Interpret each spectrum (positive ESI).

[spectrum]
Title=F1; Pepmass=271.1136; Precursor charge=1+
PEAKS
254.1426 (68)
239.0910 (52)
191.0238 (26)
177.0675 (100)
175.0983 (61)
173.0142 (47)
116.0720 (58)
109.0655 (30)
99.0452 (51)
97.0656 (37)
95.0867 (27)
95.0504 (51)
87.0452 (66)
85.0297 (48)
No annotation. Retention time: 0.6 min.

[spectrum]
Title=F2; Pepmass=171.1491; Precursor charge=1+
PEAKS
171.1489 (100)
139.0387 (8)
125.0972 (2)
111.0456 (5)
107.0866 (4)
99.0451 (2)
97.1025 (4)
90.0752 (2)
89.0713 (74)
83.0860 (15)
C9H19N2O+; most likely C9H18N2O as [M+H]+. No structure assigned. Retention time: 0.4 min.
Annotated peaks: m/z 83.0860 C6H11+ loss of C3H8N2O; m/z 89.0713 C3H9N2O+ loss of C6H10; m/z 171.1489 C9H19N2O+ (precursor)
Candidates for C9H18N2O [M+H]+, with the chance of each: 3-Cyclohexyl-1,1-dimethylurea, CN(C)C(=O)NC1CCCCC1: 0.25; 1-Cyclohexyl-3-ethylurea, CCNC(=O)NC1CCCCC1: 0.05; none of these: 0.70

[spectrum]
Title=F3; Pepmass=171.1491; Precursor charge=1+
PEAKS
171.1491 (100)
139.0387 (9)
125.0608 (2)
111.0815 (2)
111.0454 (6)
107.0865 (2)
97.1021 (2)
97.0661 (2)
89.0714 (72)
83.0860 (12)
C9H19N2O+; most likely C9H18N2O as [M+H]+. No structure assigned. Retention time: 0.3 min.
Annotated peaks: m/z 83.0860 C6H11+ loss of C3H8N2O; m/z 89.0714 C3H9N2O+ loss of C6H10; m/z 171.1491 C9H19N2O+ (precursor)
Candidates for C9H18N2O [M+H]+, with the chance of each: 3-Cyclohexyl-1,1-dimethylurea, CN(C)C(=O)NC1CCCCC1: 0.25; 1-Cyclohexyl-3-ethylurea, CCNC(=O)NC1CCCCC1: 0.05; none of these: 0.70

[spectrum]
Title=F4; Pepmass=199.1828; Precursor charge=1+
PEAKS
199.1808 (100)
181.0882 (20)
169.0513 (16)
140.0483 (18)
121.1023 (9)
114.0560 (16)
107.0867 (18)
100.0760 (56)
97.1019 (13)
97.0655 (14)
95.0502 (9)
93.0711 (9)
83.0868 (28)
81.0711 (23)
Unknown. Retention time: 0.3 min.

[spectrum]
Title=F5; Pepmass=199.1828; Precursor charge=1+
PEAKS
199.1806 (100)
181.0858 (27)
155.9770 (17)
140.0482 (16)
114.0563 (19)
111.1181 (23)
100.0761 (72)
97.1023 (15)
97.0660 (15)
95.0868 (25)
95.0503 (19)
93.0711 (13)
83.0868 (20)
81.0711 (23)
Unknown. Retention time: 0.4 min.

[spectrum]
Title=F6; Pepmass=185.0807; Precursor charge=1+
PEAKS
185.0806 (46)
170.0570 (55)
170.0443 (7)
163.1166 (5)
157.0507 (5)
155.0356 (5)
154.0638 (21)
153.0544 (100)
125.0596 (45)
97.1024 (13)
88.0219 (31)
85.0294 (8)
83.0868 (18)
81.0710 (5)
C9H13O4+; most likely C9H12O4 as [M+H]+. No structure assigned. Class: Phenols. Retention time: 0.4 min.
Annotated peaks: m/z 85.0294 C4H5O2+ loss of C5H8O2; m/z 125.0596 C7H9O2+ loss of C2H4O2; m/z 153.0544 C8H9O3+ loss of CH4O; m/z 170.0570 C8H10O4+•; m/z 185.0806 C9H13O4+ (precursor)

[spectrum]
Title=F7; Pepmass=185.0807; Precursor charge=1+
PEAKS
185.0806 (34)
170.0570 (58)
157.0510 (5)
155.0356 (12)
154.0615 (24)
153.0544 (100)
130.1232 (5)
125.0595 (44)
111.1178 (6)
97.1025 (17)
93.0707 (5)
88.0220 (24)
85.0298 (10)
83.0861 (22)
C9H13O4+; most likely C9H12O4 as [M+H]+. No structure assigned. Class: Phenols. Retention time: 0.5 min.
Annotated peaks: m/z 83.0861 C6H11+ loss of C3H2O4; m/z 93.0707 C7H9+ loss of C2H4O4; m/z 125.0595 C7H9O2+ loss of C2H4O2; m/z 153.0544 C8H9O3+ loss of CH4O; m/z 154.0615 C8H10O3+•; m/z 170.0570 C8H10O4+•; m/z 185.0806 C9H13O4+ (precursor)

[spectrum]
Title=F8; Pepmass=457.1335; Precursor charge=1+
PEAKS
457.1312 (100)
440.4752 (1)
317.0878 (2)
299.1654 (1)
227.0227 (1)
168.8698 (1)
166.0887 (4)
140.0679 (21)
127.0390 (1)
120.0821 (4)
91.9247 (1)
Unassigned. Retention time: 0.6 min.

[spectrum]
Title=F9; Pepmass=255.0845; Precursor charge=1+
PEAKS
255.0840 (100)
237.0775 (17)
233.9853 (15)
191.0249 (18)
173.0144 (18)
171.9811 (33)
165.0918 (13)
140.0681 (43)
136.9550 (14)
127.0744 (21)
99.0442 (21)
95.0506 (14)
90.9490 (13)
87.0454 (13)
No confident match or formula. Retention time: 0.5 min.

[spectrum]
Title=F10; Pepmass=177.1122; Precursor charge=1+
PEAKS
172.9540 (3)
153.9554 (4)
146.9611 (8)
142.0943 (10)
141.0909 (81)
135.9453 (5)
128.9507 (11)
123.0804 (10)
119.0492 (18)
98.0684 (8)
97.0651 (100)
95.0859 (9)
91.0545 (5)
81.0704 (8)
C8H17O4+; most likely C8H16O4 as [M+H]+. No structure assigned. Retention time: 0.7 min.
Annotated peaks: m/z 81.0704 C6H9+ loss of C2H8O4; m/z 91.0545 C7H7+ loss of CH10O4; m/z 95.0859 C7H11+ loss of CH6O4; m/z 97.0651 C6H9O+ loss of C2H8O3; m/z 141.0909 C8H13O2+ loss of 2 H2O
Candidates for C8H16O4 [M+H]+, with the chance of each: CC(O)C1(O)CCC(O)OC1C (in silico): 0.18; 2,3-Dihydropyrenophorolic acid, CC(O)CCC(O)CCC(=O)O: 0.04; none of these: 0.78

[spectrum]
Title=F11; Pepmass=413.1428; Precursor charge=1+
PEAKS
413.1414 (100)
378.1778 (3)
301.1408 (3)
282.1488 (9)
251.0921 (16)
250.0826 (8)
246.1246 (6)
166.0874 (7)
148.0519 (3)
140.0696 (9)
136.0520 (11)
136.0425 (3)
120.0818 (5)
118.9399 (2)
No confident match or formula. Retention time: 0.6 min.

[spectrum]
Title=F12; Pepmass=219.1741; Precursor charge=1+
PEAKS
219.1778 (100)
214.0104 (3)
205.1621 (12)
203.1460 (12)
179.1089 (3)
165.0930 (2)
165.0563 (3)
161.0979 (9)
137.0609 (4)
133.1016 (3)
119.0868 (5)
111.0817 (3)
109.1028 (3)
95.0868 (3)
Not annotated. Retention time: 0.3 min.

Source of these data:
Source given for the study: environmental samples
MS platform: Q Exactive
Preparation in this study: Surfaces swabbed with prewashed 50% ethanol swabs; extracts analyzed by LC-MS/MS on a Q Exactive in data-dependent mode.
Setting: roommates apartment
Material: surface swab
Extract: 50% ethanol swab
Title: MS Human Habitat Group 4
